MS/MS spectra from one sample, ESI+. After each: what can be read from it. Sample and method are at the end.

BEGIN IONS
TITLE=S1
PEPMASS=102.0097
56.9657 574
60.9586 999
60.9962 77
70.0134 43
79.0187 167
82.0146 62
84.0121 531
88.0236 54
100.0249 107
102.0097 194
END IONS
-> No confident match or formula. Collision energy 27.5.

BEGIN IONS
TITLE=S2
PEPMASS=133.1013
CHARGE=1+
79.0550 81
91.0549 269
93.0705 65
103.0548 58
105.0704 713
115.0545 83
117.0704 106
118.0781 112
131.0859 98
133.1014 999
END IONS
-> Composition C10H13+; not identified further. Collision energy 27.5.
Assigned peaks: m/z 79.0550 C6H7+ (loss of C4H6); m/z 91.0549 C7H7+ (loss of C3H6); m/z 93.0705 C7H9+ (loss of C3H4); m/z 103.0548 C8H7+ (loss of C2H6); m/z 105.0704 C8H9+ (loss of C2H4); m/z 117.0704 C9H9+ (loss of CH4); m/z 118.0781 C9H10+•; m/z 133.1014 C10H13+ precursor

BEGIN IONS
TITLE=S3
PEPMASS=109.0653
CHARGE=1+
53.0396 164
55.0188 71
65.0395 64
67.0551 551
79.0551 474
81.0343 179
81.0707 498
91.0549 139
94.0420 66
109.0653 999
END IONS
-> Likely formula C7H8O ([M+H]+, ion C7H9O+). Collision energy 27.5.
Assigned peaks: m/z 53.0396 C4H5+ (loss of C3H4O); m/z 55.0188 C3H3O+ (loss of C4H6); m/z 65.0395 C5H5+ (loss of C2H4O); m/z 67.0551 C5H7+ (loss of C2H2O); m/z 79.0551 C6H7+ (loss of CH2O); m/z 81.0343 C5H5O+ (loss of C2H4); m/z 81.0707 C6H9+ (loss of CO); m/z 91.0549 C7H7+ (loss of H2O); m/z 94.0420 C6H6O+•; m/z 109.0653 C7H9O+ precursor

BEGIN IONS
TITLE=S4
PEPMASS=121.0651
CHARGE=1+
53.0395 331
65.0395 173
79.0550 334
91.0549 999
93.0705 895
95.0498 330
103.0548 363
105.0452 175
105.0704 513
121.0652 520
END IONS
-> Composition C8H9O+; not identified further. Collision energy 27.5.
Assigned peaks: m/z 53.0395 C4H5+ (loss of C4H4O); m/z 65.0395 C5H5+ (loss of C3H4O); m/z 79.0550 C6H7+ (loss of C2H2O); m/z 91.0549 C7H7+ (loss of CH2O); m/z 93.0705 C7H9+ (loss of CO); m/z 95.0498 C6H7O+ (loss of C2H2); m/z 103.0548 C8H7+ (loss of H2O); m/z 121.0652 C8H9O+ precursor

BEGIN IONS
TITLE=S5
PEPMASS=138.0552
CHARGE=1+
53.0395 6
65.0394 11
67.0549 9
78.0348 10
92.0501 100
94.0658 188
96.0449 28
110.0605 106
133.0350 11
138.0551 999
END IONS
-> Composition C7H8NO2+; not identified further. Class: Pyridines and derivatives. Collision energy 27.5.
Assigned peaks: m/z 65.0394 C5H5+ (loss of C2H3NO2); m/z 67.0549 C5H7+ (loss of C2HNO2); m/z 78.0348 C5H4N+ (loss of C2H4O2); m/z 92.0501 C6H6N+ (loss of CH2O2); m/z 94.0658 C6H8N+ (loss of CO2); m/z 96.0449 C5H6NO+ (loss of C2H2O); m/z 110.0605 C6H8NO+ (loss of CO); m/z 138.0551 C7H8NO2+ precursor

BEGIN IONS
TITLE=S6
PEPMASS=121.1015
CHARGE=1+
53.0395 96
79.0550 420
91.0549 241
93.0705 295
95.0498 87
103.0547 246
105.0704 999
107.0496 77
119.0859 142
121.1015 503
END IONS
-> Composition C9H13+; not identified further. Collision energy 27.5.
Assigned peaks: m/z 53.0395 C4H5+ (loss of C5H8); m/z 79.0550 C6H7+ (loss of C3H6); m/z 91.0549 C7H7+ (loss of C2H6); m/z 93.0705 C7H9+ (loss of C2H4); m/z 105.0704 C8H9+ (loss of CH4); m/z 121.1015 C9H13+ precursor

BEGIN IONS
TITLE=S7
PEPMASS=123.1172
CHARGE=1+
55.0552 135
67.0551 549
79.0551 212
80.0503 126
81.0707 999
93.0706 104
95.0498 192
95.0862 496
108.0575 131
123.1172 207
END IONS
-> Composition C9H15+; not identified further. Collision energy 27.5.
Assigned peaks: m/z 55.0552 C4H7+ (loss of C5H8); m/z 67.0551 C5H7+ (loss of C4H8); m/z 79.0551 C6H7+ (loss of C3H8); m/z 81.0707 C6H9+ (loss of C3H6); m/z 93.0706 C7H9+ (loss of C2H6); m/z 95.0862 C7H11+ (loss of C2H4); m/z 123.1172 C9H15+ precursor

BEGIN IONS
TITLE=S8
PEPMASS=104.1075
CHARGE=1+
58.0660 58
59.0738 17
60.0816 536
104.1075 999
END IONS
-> Best structure, with high confidence: Choline, C[N+](C)(C)CCO (C5H14NO, [M]+). Collision energy 27.5.
Chance of each structure for C5H14NO [M]+: Choline, C[N+](C)(C)CCO 0.93; not listed 0.07
Assigned peaks: m/z 58.0660 C3H8N+ dimethyliminium; m/z 60.0816 C3H10N+ protonated trimethylamine; m/z 104.1075 C5H14NO+ precursor

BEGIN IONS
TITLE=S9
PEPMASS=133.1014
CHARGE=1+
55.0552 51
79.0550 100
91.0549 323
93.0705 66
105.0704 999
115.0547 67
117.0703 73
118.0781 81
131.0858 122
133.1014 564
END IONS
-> Composition C10H13+; not identified further. Collision energy 27.5.
Assigned peaks: m/z 55.0552 C4H7+ (loss of C6H6); m/z 79.0550 C6H7+ (loss of C4H6); m/z 91.0549 C7H7+ (loss of C3H6); m/z 93.0705 C7H9+ (loss of C3H4); m/z 105.0704 C8H9+ (loss of C2H4); m/z 117.0703 C9H9+ (loss of CH4); m/z 133.1014 C10H13+ precursor

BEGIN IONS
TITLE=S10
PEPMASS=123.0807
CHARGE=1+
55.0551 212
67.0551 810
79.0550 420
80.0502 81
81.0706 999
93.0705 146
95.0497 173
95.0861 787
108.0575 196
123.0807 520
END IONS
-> Likely formula C8H10O ([M+H]+, ion C8H11O+). Class: Phenols. Collision energy 27.5.
Chance of each structure for C8H10O [M+H]+: 3,4-Xylenol, Cc1ccc(O)cc1C 0.06; 2-Methylbenzyl alcohol, Cc1ccccc1CO 0.04; 2,4-dimethylphenol, Cc1ccc(O)c(C)c1 0.04; 4-Ethylphenol, CCc1ccc(O)cc1 0.04; 2,6-Xylenol, Cc1cccc(C)c1O 0.04; not listed 0.78
Assigned peaks: m/z 55.0551 C4H7+ (loss of C4H4O); m/z 67.0551 C5H7+ (loss of C3H4O); m/z 79.0550 C6H7+ (loss of C2H4O); m/z 81.0706 C6H9+ (loss of C2H2O); m/z 93.0705 C7H9+ (loss of CH2O); m/z 95.0497 C6H7O+ (loss of C2H4); m/z 95.0861 C7H11+ (loss of CO); m/z 108.0575 C7H8O+•; m/z 123.0807 C8H11O+ precursor

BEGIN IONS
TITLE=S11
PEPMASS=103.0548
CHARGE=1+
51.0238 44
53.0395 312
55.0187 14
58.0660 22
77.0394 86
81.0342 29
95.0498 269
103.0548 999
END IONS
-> Composition C8H7+; not identified further. Collision energy 27.5.
Assigned peaks: m/z 51.0238 C4H3+ (loss of C4H4); m/z 53.0395 C4H5+ (loss of C4H2); m/z 77.0394 C6H5+ (loss of C2H2); m/z 103.0548 C8H7+ precursor

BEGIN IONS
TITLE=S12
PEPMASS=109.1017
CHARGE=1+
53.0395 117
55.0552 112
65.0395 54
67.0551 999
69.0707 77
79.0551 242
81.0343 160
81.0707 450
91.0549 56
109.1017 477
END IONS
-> Composition C8H13+; not identified further. Collision energy 27.5.
Assigned peaks: m/z 53.0395 C4H5+ (loss of C4H8); m/z 55.0552 C4H7+ (loss of C4H6); m/z 65.0395 C5H5+ (loss of C3H8); m/z 67.0551 C5H7+ (loss of C3H6); m/z 69.0707 C5H9+ (loss of C3H4); m/z 79.0551 C6H7+ (loss of C2H6); m/z 81.0707 C6H9+ (loss of C2H4); m/z 109.1017 C8H13+ precursor

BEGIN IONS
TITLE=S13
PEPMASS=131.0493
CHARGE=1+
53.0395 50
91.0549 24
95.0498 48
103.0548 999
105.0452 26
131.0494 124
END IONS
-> Composition C9H7O+; not identified further. Collision energy 27.5.
Assigned peaks: m/z 103.0548 C8H7+ (loss of CO); m/z 131.0494 C9H7O+ precursor

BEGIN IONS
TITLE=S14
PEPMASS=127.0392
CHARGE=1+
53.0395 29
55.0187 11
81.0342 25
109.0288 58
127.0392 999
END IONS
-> Composition C6H7O3+; not identified further. Collision energy 27.5.
Assigned peaks: m/z 53.0395 C4H5+ (loss of C2H2O3); m/z 55.0187 C3H3O+ (loss of C3H4O2); m/z 81.0342 C5H5O+ (loss of CH2O2); m/z 109.0288 C6H5O2+ (loss of H2O); m/z 127.0392 C6H7O3+ precursor

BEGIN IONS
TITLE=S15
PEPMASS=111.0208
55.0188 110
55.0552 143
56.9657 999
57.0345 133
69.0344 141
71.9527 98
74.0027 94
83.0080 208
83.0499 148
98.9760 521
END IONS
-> Unknown. Collision energy 27.5.

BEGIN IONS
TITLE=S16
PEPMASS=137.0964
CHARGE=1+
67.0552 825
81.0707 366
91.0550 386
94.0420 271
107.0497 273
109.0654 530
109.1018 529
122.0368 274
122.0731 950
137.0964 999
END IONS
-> Likely formula C9H12O ([M+H]+, ion C9H13O+). Collision energy 27.5.
Chance of each structure for C9H12O [M+H]+: Mesitol, Cc1cc(C)c(O)c(C)c1 0.40; 2,4,4-trimethylcyclohexa-2,5-dien-1-one, CC1=CC(C)(C)C=CC1=O 0.20; 2,3,6-Trimethylphenol, Cc1ccc(C)c(O)c1C 0.06; 3,4,5-trimethylphenol, Cc1cc(O)cc(C)c1C 0.05; 2,3,5-trimethylphenol, Cc1cc(C)c(C)c(O)c1 0.04; not listed 0.25
Assigned peaks: m/z 67.0552 C5H7+ (loss of C4H6O); m/z 81.0707 C6H9+ (loss of C3H4O); m/z 91.0550 C7H7+ (loss of C2H6O); m/z 94.0420 C6H6O+•; m/z 107.0497 C7H7O+ (loss of C2H6); m/z 109.0654 C7H9O+ (loss of C2H4); m/z 109.1018 C8H13+ (loss of CO); m/z 122.0731 C8H10O+•; m/z 137.0964 C9H13O+ precursor

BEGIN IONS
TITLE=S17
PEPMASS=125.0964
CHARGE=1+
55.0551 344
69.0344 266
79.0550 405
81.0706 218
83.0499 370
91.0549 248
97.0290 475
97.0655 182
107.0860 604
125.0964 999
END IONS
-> Composition C8H13O+; not identified further. Collision energy 27.5.
Assigned peaks: m/z 55.0551 C4H7+ (loss of C4H6O); m/z 69.0344 C4H5O+ (loss of C4H8); m/z 79.0550 C6H7+ (loss of C2H6O); m/z 81.0706 C6H9+ (loss of C2H4O); m/z 83.0499 C5H7O+ (loss of C3H6); m/z 91.0549 C7H7+ (loss of CH6O); m/z 97.0655 C6H9O+ (loss of C2H4); m/z 107.0860 C8H11+ (loss of H2O); m/z 125.0964 C8H13O+ precursor

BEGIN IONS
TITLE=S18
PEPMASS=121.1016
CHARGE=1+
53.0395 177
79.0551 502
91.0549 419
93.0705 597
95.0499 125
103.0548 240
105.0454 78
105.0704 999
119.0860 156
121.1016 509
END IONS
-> Composition C9H13+; not identified further. Collision energy 27.5.
Assigned peaks: m/z 53.0395 C4H5+ (loss of C5H8); m/z 79.0551 C6H7+ (loss of C3H6); m/z 91.0549 C7H7+ (loss of C2H6); m/z 93.0705 C7H9+ (loss of C2H4); m/z 105.0704 C8H9+ (loss of CH4); m/z 121.1016 C9H13+ precursor

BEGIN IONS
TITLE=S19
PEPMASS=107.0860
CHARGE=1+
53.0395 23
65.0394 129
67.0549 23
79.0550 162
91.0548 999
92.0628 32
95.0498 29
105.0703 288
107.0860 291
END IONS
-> Composition C8H11+; not identified further. Collision energy 27.5.
Chance of each structure for C8H12O [M+H-H2O]+: 2,5-dimethylcyclohexa-2,4-dien-1-ol, CC1=CC=C(C)C(O)C1 0.07; 1,5-dimethylcyclohexa-2,4-dien-1-ol, CC1=CC=CC(C)(O)C1 0.06; 1,4-dimethylcyclohexa-2,4-dien-1-ol, CC1=CCC(C)(O)C=C1 0.05; not listed 0.82
Assigned peaks: m/z 65.0394 C5H5+ (loss of C3H6); m/z 79.0550 C6H7+ (loss of C2H4); m/z 91.0548 C7H7+ (loss of CH4); m/z 107.0860 C8H11+ precursor

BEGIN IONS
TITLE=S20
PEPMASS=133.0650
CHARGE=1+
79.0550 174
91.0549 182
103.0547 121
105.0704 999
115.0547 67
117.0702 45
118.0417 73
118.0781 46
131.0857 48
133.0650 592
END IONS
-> Likely formula C9H8O ([M+H]+, ion C9H9O+). Collision energy 27.5.
Chance of each structure for C9H8O [M+H]+: 6-methyl-1-benzofuran, Cc1ccc2ccoc2c1 0.04; 4-Methylbenzofuran, Cc1cccc2occc12 0.03; 5-methyl-1-benzofuran, Cc1ccc2occc2c1 0.03; not listed 0.90
Assigned peaks: m/z 79.0550 C6H7+ (loss of C3H2O); m/z 91.0549 C7H7+ (loss of C2H2O); m/z 103.0547 C8H7+ (loss of CH2O); m/z 105.0704 C8H9+ (loss of CO); m/z 115.0547 C9H7+ (loss of H2O); m/z 133.0650 C9H9O+ precursor

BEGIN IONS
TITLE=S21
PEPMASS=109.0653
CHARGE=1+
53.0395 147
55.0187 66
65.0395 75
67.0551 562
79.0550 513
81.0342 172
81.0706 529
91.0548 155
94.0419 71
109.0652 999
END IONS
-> Likely formula C7H8O ([M+H]+, ion C7H9O+). Collision energy 27.5.
Assigned peaks: m/z 53.0395 C4H5+ (loss of C3H4O); m/z 55.0187 C3H3O+ (loss of C4H6); m/z 65.0395 C5H5+ (loss of C2H4O); m/z 67.0551 C5H7+ (loss of C2H2O); m/z 79.0550 C6H7+ (loss of CH2O); m/z 81.0342 C5H5O+ (loss of C2H4); m/z 81.0706 C6H9+ (loss of CO); m/z 91.0548 C7H7+ (loss of H2O); m/z 94.0419 C6H6O+•; m/z 109.0652 C7H9O+ precursor

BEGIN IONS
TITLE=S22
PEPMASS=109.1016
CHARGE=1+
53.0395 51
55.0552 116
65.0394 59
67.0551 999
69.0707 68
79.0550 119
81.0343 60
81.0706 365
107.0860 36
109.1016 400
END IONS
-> Composition C8H13+; not identified further. Collision energy 27.5.
Assigned peaks: m/z 53.0395 C4H5+ (loss of C4H8); m/z 55.0552 C4H7+ (loss of C4H6); m/z 65.0394 C5H5+ (loss of C3H8); m/z 67.0551 C5H7+ (loss of C3H6); m/z 69.0707 C5H9+ (loss of C3H4); m/z 79.0550 C6H7+ (loss of C2H6); m/z 81.0706 C6H9+ (loss of C2H4); m/z 109.1016 C8H13+ precursor

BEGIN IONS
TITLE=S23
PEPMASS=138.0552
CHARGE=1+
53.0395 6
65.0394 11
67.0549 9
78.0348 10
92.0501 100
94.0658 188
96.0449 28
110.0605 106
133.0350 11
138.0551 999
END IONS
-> Composition C7H8NO2+; not identified further. Collision energy 27.5.
Assigned peaks: m/z 65.0394 C5H5+ (loss of C2H3NO2); m/z 67.0549 C5H7+ (loss of C2HNO2); m/z 78.0348 C5H4N+ (loss of C2H4O2); m/z 92.0501 C6H6N+ (loss of CH2O2); m/z 94.0658 C6H8N+ (loss of CO2); m/z 96.0449 C5H6NO+ (loss of C2H2O); m/z 110.0605 C6H8NO+ (loss of CO); m/z 138.0551 C7H8NO2+ precursor

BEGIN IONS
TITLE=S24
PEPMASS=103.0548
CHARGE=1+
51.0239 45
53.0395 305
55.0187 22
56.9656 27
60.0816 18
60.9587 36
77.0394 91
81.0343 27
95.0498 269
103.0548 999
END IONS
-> Composition C8H7+; not identified further. Collision energy 27.5.
Assigned peaks: m/z 51.0239 C4H3+ (loss of C4H4); m/z 53.0395 C4H5+ (loss of C4H2); m/z 77.0394 C6H5+ (loss of C2H2); m/z 103.0548 C8H7+ precursor

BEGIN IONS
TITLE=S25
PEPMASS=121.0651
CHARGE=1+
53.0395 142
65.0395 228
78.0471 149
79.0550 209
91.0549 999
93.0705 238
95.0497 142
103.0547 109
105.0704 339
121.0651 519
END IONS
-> Composition C8H9O+; not identified further. Collision energy 27.5.
Assigned peaks: m/z 53.0395 C4H5+ (loss of C4H4O); m/z 65.0395 C5H5+ (loss of C3H4O); m/z 78.0471 C6H6+•; m/z 79.0550 C6H7+ (loss of C2H2O); m/z 91.0549 C7H7+ (loss of CH2O); m/z 93.0705 C7H9+ (loss of CO); m/z 95.0497 C6H7O+ (loss of C2H2); m/z 103.0547 C8H7+ (loss of H2O); m/z 121.0651 C8H9O+ precursor

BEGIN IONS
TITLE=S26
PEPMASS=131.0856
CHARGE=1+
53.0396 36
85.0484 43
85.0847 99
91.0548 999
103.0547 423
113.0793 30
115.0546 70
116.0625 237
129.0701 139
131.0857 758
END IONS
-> Composition C10H11+; not identified further. Collision energy 27.5.
Assigned peaks: m/z 91.0548 C7H7+ (loss of C3H4); m/z 103.0547 C8H7+ (loss of C2H4); m/z 115.0546 C9H7+ (loss of CH4); m/z 116.0625 C9H8+•; m/z 131.0857 C10H11+ precursor

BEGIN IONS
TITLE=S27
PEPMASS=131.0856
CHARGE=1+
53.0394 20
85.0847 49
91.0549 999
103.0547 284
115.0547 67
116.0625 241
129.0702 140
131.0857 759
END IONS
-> Composition C10H11+; not identified further. Collision energy 27.5.
Assigned peaks: m/z 91.0549 C7H7+ (loss of C3H4); m/z 103.0547 C8H7+ (loss of C2H4); m/z 115.0547 C9H7+ (loss of CH4); m/z 116.0625 C9H8+•; m/z 131.0857 C10H11+ precursor

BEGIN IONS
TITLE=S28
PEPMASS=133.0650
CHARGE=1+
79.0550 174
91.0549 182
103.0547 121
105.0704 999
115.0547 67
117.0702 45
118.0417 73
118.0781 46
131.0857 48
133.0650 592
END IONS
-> Likely formula C9H8O ([M+H]+, ion C9H9O+). Collision energy 27.5.
Chance of each structure for C9H8O [M+H]+: 6-methyl-1-benzofuran, Cc1ccc2ccoc2c1 0.04; 4-Methylbenzofuran, Cc1cccc2occc12 0.03; 5-methyl-1-benzofuran, Cc1ccc2occc2c1 0.03; not listed 0.90
Assigned peaks: m/z 79.0550 C6H7+ (loss of C3H2O); m/z 91.0549 C7H7+ (loss of C2H2O); m/z 103.0547 C8H7+ (loss of CH2O); m/z 105.0704 C8H9+ (loss of CO); m/z 115.0547 C9H7+ (loss of H2O); m/z 133.0650 C9H9O+ precursor

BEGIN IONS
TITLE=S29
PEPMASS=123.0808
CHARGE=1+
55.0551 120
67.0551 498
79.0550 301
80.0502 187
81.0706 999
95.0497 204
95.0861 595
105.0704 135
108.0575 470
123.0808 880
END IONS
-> Likely formula C8H10O ([M+H]+, ion C8H11O+). Collision energy 27.5.
Chance of each structure for C8H10O [M+H]+: 3,4-Xylenol, Cc1ccc(O)cc1C 0.06; 2-Methylbenzyl alcohol, Cc1ccccc1CO 0.04; 2,4-dimethylphenol, Cc1ccc(O)c(C)c1 0.04; 4-Ethylphenol, CCc1ccc(O)cc1 0.04; 2,6-Xylenol, Cc1cccc(C)c1O 0.04; not listed 0.78
Assigned peaks: m/z 55.0551 C4H7+ (loss of C4H4O); m/z 67.0551 C5H7+ (loss of C3H4O); m/z 79.0550 C6H7+ (loss of C2H4O); m/z 81.0706 C6H9+ (loss of C2H2O); m/z 95.0497 C6H7O+ (loss of C2H4); m/z 95.0861 C7H11+ (loss of CO); m/z 105.0704 C8H9+ (loss of H2O); m/z 108.0575 C7H8O+•; m/z 123.0808 C8H11O+ precursor

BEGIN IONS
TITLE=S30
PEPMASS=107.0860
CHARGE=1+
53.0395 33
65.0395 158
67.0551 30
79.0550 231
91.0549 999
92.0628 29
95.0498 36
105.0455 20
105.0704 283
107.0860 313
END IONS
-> Composition C8H11+; not identified further. Collision energy 27.5.
Chance of each structure for C8H12O [M+H-H2O]+: 2,5-dimethylcyclohexa-2,4-dien-1-ol, CC1=CC=C(C)C(O)C1 0.07; 1,5-dimethylcyclohexa-2,4-dien-1-ol, CC1=CC=CC(C)(O)C1 0.06; 1,4-dimethylcyclohexa-2,4-dien-1-ol, CC1=CCC(C)(O)C=C1 0.05; not listed 0.82
Assigned peaks: m/z 65.0395 C5H5+ (loss of C3H6); m/z 79.0550 C6H7+ (loss of C2H4); m/z 91.0549 C7H7+ (loss of CH4); m/z 107.0860 C8H11+ precursor

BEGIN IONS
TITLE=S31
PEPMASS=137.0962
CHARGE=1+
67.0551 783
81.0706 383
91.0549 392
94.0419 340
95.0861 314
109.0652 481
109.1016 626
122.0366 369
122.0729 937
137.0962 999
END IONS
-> Likely formula C9H12O ([M+H]+, ion C9H13O+). Collision energy 27.5.
Chance of each structure for C9H12O [M+H]+: Mesitol, Cc1cc(C)c(O)c(C)c1 0.40; 2,4,4-trimethylcyclohexa-2,5-dien-1-one, CC1=CC(C)(C)C=CC1=O 0.20; 2,3,6-Trimethylphenol, Cc1ccc(C)c(O)c1C 0.06; 3,4,5-trimethylphenol, Cc1cc(O)cc(C)c1C 0.05; 2,3,5-trimethylphenol, Cc1cc(C)c(C)c(O)c1 0.04; not listed 0.25
Assigned peaks: m/z 67.0551 C5H7+ (loss of C4H6O); m/z 81.0706 C6H9+ (loss of C3H4O); m/z 91.0549 C7H7+ (loss of C2H6O); m/z 94.0419 C6H6O+•; m/z 95.0861 C7H11+ (loss of C2H2O); m/z 109.0652 C7H9O+ (loss of C2H4); m/z 109.1016 C8H13+ (loss of CO); m/z 122.0729 C8H10O+•; m/z 137.0962 C9H13O+ precursor

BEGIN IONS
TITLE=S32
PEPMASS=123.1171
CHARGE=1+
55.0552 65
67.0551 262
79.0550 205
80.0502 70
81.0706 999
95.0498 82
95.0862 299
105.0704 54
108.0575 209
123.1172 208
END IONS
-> Composition C9H15+; not identified further. Collision energy 27.5.
Assigned peaks: m/z 55.0552 C4H7+ (loss of C5H8); m/z 67.0551 C5H7+ (loss of C4H8); m/z 79.0550 C6H7+ (loss of C3H8); m/z 81.0706 C6H9+ (loss of C3H6); m/z 95.0862 C7H11+ (loss of C2H4); m/z 123.1172 C9H15+ precursor

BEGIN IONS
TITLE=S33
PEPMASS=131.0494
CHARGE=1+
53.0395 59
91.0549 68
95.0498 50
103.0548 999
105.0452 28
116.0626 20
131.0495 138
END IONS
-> Composition C9H7O+; not identified further. Collision energy 27.5.
Assigned peaks: m/z 103.0548 C8H7+ (loss of CO); m/z 131.0495 C9H7O+ precursor

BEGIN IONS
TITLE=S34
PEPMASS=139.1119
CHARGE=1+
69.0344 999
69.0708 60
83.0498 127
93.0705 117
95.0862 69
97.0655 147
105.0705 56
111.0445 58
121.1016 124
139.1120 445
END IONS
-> [M+H]+ of Isophorone (C9H14O); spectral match. CC1=CC(=O)CC(C)(C)C1. Collision energy 27.5.
Assigned peaks: m/z 69.0344 C4H5O+ (loss of C5H10); m/z 83.0498 C5H7O+ (loss of C4H8); m/z 93.0705 C7H9+ (loss of C2H6O); m/z 95.0862 C7H11+ (loss of C2H4O); m/z 97.0655 C6H9O+ (loss of C3H6); m/z 105.0705 C8H9+ (loss of CH6O); m/z 121.1016 C9H13+ (loss of H2O); m/z 139.1120 C9H15O+ precursor

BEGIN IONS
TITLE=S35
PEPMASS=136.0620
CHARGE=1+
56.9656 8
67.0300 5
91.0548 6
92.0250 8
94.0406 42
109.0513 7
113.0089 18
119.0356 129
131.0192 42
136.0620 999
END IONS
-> Composition C5H6N5+; not identified further. Collision energy 27.5.
Assigned peaks: m/z 92.0250 C4H2N3+ (loss of CH4N2); m/z 94.0406 C4H4N3+ (loss of CH2N2); m/z 109.0513 C4H5N4+ (loss of HCN); m/z 119.0356 C5H3N4+ (loss of NH3); m/z 136.0620 C5H6N5+ precursor

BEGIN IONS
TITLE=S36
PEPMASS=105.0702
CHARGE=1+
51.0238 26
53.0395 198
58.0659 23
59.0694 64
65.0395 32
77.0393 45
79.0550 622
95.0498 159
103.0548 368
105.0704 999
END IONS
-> Composition C8H9+; not identified further. Collision energy 27.5.
Assigned peaks: m/z 51.0238 C4H3+ (loss of C4H6); m/z 53.0395 C4H5+ (loss of C4H4); m/z 65.0395 C5H5+ (loss of C3H4); m/z 77.0393 C6H5+ (loss of C2H4); m/z 79.0550 C6H7+ (loss of C2H2); m/z 105.0704 C8H9+ precursor

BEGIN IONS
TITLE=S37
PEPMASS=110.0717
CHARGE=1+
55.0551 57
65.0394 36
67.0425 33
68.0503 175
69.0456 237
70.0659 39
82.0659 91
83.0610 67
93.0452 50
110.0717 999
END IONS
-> Composition C5H8N3+; not identified further. Collision energy 27.5.
Assigned peaks: m/z 55.0551 C4H7+ (loss of CHN3); m/z 68.0503 C4H6N+ (loss of CH2N2); m/z 69.0456 C3H5N2+ (loss of C2H3N); m/z 70.0659 C4H8N+ (loss of CN2); m/z 83.0610 C4H7N2+ (loss of HCN); m/z 93.0452 C5H5N2+ (loss of NH3); m/z 110.0717 C5H8N3+ precursor

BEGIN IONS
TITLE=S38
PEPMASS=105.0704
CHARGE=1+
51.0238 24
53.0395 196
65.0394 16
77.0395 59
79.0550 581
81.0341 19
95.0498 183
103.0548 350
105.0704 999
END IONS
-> Composition C8H9+; not identified further. Collision energy 27.5.
Assigned peaks: m/z 51.0238 C4H3+ (loss of C4H6); m/z 53.0395 C4H5+ (loss of C4H4); m/z 77.0395 C6H5+ (loss of C2H4); m/z 79.0550 C6H7+ (loss of C2H2); m/z 105.0704 C8H9+ precursor

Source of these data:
Species named by the depositors: Euonymus alatus
Mass spectrometer: Q Exactive
Dataset: Reference metabolome of Euonymus alatus, several tissues, redundant spectra removed
